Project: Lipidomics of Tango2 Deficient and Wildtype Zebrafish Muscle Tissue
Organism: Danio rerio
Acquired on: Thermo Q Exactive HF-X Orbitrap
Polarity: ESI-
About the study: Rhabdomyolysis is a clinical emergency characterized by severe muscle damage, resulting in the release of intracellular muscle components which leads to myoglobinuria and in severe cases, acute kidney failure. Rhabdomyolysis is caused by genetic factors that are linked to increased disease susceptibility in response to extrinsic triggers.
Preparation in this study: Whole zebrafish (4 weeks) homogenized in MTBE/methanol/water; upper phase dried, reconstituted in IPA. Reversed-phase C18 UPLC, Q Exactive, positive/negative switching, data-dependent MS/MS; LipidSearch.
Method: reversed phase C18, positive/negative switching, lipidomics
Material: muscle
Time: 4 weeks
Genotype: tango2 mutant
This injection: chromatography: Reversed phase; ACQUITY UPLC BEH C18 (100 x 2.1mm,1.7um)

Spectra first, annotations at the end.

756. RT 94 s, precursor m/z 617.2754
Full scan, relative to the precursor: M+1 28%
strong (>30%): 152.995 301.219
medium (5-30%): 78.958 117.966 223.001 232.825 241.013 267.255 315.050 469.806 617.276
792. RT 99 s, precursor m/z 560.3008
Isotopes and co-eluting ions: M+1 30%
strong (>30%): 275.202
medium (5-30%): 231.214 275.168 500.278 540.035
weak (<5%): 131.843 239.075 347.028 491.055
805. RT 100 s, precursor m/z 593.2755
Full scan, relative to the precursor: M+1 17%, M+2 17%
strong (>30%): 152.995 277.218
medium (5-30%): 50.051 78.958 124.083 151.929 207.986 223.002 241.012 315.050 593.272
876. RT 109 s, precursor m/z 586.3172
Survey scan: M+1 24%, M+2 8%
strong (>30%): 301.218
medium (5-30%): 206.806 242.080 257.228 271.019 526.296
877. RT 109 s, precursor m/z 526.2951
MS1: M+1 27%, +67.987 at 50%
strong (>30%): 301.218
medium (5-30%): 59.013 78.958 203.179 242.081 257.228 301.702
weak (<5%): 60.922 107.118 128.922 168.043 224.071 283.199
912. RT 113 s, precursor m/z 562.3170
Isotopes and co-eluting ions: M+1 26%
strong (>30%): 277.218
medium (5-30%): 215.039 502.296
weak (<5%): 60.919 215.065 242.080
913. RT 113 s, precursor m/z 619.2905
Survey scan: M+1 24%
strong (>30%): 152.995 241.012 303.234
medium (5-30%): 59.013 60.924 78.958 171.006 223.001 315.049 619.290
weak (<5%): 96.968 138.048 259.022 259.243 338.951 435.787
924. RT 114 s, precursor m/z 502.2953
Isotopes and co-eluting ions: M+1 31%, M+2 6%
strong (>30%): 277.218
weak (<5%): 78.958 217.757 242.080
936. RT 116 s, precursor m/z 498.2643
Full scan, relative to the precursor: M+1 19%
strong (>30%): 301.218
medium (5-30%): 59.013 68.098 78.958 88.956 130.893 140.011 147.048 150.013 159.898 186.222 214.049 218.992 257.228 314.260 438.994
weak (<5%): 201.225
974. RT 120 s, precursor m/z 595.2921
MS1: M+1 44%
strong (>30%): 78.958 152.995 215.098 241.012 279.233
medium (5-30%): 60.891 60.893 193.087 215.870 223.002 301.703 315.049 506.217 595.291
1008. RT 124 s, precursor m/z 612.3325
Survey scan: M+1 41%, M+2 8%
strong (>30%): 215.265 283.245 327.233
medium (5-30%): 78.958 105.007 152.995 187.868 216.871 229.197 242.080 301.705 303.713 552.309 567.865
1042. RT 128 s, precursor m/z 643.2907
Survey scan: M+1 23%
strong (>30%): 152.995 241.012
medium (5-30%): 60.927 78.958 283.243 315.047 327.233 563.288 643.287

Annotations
756 (617.2754): Fragments are those of a lysophosphatidylinositol. Mass fits LPI 20:5, C29H47O12P, as [M-H]-. The chain is known only by its carbons and double bonds.
Fragment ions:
- 617.276 = C29H46O12P- (precursor)
- 315.050 = C9H16O10P-
- 301.219 = C20H29O2-
- 241.013 = C6H10O8P-
792 (560.3008): lysophosphatidylcholine; LPC 18:4; C26H46NO7P; [M+HCOO]-.
Fragment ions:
- 275.202 = C18H27O2-
- 231.214 = C17H27-
805 (593.2755): lysophosphatidylinositol; LPI 18:3; C27H47O12P; [M-H]-. The chain is known only by its carbons and double bonds.
Fragment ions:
- 593.272 = C27H46O12P- (precursor)
- 315.050 = C9H16O10P-
- 277.218 = C18H29O2-
- 241.012 = C6H10O8P-
- 223.002 = C6H8O7P-
876 (586.3172): Lipid: LPC 20:5 (C28H48NO7P, [M+HCOO]-).
Fragment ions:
- 526.296 = C27H45NO7P- (loss of C2H4O2)
- 301.218 = C20H29O2-
- 257.228 = C19H29-
- 242.080 = C11H14O6-•
877 (526.2951): C27H45NO7P-; most likely C27H46NO7P as [M-H]-. No structure assigned. Class: Glycerophospholipids.
Fragment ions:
- 301.218 = C20H29O2-
- 257.228 = C19H29-
- 242.081 = C7H17NO6P-
- 168.043 = C4H11NO4P-
Candidates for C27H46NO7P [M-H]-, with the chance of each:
- CCC=CCC=CCC=CCC=CCC=CCCCC(=O)OCC(O)COP(=O)(O)OCCN(C)C (in silico), p=0.15
- something else, p=0.85
912 (562.3170): Level 3: LPC 18:3 | C26H48NO7P | [M+HCOO]-. Double-bond position and branching are not determined.
Fragment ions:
- 502.296 = C25H45NO7P- (loss of C2H4O2)
- 277.218 = C18H29O2-
913 (619.2905): Level 3: LPI 20:4 | C29H49O12P | [M-H]-.
Fragment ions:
- 619.290 = C29H48O12P- (precursor)
- 315.049 = C9H16O10P-
- 303.234 = C20H31O2-
- 223.001 = C6H8O7P-
924 (502.2953): C25H45NO7P-; most likely C25H46NO7P as [M-H]-. No structure assigned.
Fragment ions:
- 277.218 = C18H29O2-
Candidates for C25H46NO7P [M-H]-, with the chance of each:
- CCC=CCC=CCC=CCCCCCCCC(=O)OCC(O)COP(=O)(O)OCCN(C)C, p=0.43
- something else, p=0.57
936 (498.2643): LPE 20:5, C25H42NO7P, [M-H]-; lysophosphatidylethanolamine by its class-specific fragments.
Fragment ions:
- 301.218 = C20H29O2-
- 257.228 = C19H29-
- 214.049 = C5H13NO6P-
974 (595.2921): Level 3: LPI 18:2 | C27H49O12P | [M-H]-. Double-bond position and branching are not determined.
Fragment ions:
- 595.291 = C27H48O12P- (precursor)
- 315.049 = C9H16O10P-
- 279.233 = C18H31O2-
- 241.012 = C6H10O8P-
- 223.002 = C6H8O7P-
- 193.087 = C11H13O3-
1008 (612.3325): lysophosphatidylcholine; LPC 22:6; C30H50NO7P; [M+HCOO]-. Double-bond position and branching are not determined.
Fragment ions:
- 327.233 = C22H31O2-
- 283.245 = C21H31-
- 242.080 = C11H14O6-•
- 229.197 = C17H25-
1042 (643.2907): LPI 22:6, C31H49O12P, [M-H]-; lysophosphatidylinositol by its class-specific fragments.
Fragment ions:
- 643.287 = C31H48O12P- (precursor)
- 327.233 = C15H36O5P-
